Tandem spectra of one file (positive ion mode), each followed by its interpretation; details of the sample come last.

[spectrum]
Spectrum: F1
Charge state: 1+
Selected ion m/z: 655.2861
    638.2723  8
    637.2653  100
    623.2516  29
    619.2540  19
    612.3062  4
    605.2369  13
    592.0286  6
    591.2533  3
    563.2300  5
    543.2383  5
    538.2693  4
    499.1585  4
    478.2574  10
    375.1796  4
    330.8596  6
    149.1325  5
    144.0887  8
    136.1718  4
C33H37FN10O2P+ fits the precursor and fragments; [M+H]+ of C33H36FN10O2P. Structure not assigned. RT = 232 s

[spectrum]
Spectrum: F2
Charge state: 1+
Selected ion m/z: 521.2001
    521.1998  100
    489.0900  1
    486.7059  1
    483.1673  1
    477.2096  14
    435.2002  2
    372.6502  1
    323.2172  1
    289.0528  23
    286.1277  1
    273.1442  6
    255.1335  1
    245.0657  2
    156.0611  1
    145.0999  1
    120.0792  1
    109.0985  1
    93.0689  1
Assigned ions: 477.2096 C23H34NaO9+, 273.1442 C15H22NaO3+, 245.0657 C10H13O7+. C24H34NaO11+; most likely C24H34O11 as [M+Na]+. No structure assigned. Confidence 0.94. RT = 94 s

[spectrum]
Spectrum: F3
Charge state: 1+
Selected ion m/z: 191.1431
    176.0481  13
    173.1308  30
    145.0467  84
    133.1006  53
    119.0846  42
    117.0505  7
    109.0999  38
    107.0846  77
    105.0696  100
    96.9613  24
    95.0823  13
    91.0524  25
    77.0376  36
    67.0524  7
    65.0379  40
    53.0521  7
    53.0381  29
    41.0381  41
C13H19O+; most likely C13H18O as [M+H]+. No structure assigned. Confidence 1.00. RT = 80 s.
Ranked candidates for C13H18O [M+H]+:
3-(4-Isopropylphenyl)isobutyraldehyde, CC(C=O)Cc1ccc(C(C)C)cc1: 17%
other: 83%

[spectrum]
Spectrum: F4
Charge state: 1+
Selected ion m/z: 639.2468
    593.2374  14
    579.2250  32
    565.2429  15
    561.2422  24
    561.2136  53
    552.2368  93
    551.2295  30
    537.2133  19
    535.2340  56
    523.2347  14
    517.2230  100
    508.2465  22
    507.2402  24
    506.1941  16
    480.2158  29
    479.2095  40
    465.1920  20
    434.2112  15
C35H35N4O8+; most likely C35H34N4O8 as [M+H]+. No structure assigned. Class: Tetrapyrroles and derivatives. Confidence 0.92. RT = 224 s

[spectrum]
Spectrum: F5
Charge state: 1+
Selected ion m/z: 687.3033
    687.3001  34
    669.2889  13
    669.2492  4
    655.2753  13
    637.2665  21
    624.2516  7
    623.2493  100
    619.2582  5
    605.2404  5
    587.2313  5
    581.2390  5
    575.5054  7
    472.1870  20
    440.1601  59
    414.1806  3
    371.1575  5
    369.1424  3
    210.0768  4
C37H43N4O9+; most likely C37H42N4O9 as [M+H]+. No structure assigned. Class: Tetrapyrroles and derivatives. Confidence 0.93. RT = 195 s

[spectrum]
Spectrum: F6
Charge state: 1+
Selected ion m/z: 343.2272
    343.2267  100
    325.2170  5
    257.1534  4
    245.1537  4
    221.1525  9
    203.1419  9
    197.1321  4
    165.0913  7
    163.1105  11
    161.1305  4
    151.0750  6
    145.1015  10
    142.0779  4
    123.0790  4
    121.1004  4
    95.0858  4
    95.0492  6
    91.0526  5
Ion formula C22H31O3+; adduct and structure open. Confidence 0.96. RT = 152 s

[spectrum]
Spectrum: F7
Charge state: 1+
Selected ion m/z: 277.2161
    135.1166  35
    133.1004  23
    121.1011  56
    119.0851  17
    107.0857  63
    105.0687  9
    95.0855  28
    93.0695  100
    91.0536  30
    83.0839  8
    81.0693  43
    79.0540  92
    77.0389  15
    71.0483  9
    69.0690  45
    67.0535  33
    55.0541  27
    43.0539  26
Assigned ions: 121.1011 C9H13+, 107.0857 C8H11+, 93.0695 C7H9+, 79.0540 C6H7+. Ion formula C18H29O2+; adduct and structure open. Class: Fatty Acyls. Confidence 1.00. RT = 158 s

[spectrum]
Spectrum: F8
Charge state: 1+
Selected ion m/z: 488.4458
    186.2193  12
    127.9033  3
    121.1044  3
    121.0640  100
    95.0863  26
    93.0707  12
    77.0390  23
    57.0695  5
Peaks explained: 121.0640 C8H9O+, 95.0863 C7H11+, 93.0707 C7H9+, 77.0390 C6H5+. Ion formula C32H58NO2+; adduct and structure open. Confidence 1.00. RT = 437 s

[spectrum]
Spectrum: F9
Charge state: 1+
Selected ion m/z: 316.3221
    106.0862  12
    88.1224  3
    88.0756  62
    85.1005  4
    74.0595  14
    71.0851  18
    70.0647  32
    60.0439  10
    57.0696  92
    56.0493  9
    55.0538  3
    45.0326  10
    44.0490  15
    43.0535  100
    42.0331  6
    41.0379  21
Main product ions: 57.0696 C4H9+, 43.0535 C3H7+. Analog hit: 2,2'-(Tetradecylimino)diethanol | CCCCCCCCCCCCCCN(CCO)CCO | [M+H]+ | delta +14.0157 | +CH2. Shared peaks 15, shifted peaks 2. Likely C19H41NO2, observed as [M+H]+. Reads as one more CH2 (methylated form or homolog). RT = 101 s

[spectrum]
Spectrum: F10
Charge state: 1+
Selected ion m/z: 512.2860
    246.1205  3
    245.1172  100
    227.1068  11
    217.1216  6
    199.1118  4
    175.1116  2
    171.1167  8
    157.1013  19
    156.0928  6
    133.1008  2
C26H42NO9+; most likely C26H38O9 as [M+NH4]+. No structure assigned. Class: Prenol lipids. Confidence 0.97. RT = 164 s

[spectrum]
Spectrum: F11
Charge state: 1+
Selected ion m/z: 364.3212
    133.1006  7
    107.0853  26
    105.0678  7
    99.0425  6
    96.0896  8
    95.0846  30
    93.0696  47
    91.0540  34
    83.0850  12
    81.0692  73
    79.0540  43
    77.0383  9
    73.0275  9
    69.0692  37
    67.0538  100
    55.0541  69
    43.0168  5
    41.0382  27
C23H42NO2+; most likely C23H42NO2 as [M]+. No structure assigned. Class: Organonitrogen compounds. Confidence 0.92. RT = 110 s

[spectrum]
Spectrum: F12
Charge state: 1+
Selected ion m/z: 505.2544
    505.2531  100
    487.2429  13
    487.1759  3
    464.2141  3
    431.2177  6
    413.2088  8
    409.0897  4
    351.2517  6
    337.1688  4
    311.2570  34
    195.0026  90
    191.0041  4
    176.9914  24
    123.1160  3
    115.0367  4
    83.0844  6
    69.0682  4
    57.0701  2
Fragment formulas: 195.0026 C3H9NaO6P+, 176.9914 C3H7NaO5P+. Lipid LPG 16:1 (C22H43O9P, [M+Na]+); chains and positions are not fixed. Confidence 0.95. RT = 591 s

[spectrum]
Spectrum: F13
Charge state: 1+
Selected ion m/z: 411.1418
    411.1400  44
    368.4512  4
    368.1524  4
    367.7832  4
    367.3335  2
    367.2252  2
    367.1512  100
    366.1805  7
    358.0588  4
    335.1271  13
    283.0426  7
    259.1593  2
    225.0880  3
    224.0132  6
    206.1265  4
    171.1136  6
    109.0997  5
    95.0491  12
Ion formula C21H24NaO7+; adduct and structure open. Confidence 0.90. RT = 141 s

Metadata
Organism: Thapsia garganica
Preparation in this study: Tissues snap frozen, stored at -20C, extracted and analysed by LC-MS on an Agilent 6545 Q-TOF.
Dataset: Thapsia Chemical Defense
MassIVE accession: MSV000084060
